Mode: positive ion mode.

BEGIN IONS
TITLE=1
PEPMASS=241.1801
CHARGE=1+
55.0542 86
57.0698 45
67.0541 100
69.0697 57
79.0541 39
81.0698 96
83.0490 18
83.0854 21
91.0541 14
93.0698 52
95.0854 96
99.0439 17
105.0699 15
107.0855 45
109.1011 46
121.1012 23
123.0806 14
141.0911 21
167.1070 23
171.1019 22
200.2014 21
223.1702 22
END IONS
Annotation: Fragment formulas: 95.0854 C7H11+, 81.0698 C6H9+, 67.0541 C5H7+. The ion is C14H25O3+. Estimated probability 1.00. It comes off at 587 s.

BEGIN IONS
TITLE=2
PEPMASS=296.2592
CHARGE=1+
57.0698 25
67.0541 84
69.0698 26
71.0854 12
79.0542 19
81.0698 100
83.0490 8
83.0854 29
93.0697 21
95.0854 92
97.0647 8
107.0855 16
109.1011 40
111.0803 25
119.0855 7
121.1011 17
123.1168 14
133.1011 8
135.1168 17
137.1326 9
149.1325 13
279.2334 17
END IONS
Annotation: The ion is C18H34NO2+. Estimated probability 1.00. It comes off at 588 s.

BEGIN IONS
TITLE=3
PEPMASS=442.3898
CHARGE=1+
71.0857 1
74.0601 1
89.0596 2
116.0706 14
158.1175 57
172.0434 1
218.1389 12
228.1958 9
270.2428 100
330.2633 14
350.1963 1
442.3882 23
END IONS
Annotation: Formula only (level 4): ion C26H52NO4+; adduct uncertain. It comes off at 588 s.

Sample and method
Sample origin: Streptomyces coelicolor
MS platform: Orbitrap ID-X
Study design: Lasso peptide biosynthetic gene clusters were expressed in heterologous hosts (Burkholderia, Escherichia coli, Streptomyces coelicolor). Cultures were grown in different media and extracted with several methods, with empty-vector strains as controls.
Run details: method: Orbitrap ID-X LC-MS/MS; extract: ethyl acetate
Study: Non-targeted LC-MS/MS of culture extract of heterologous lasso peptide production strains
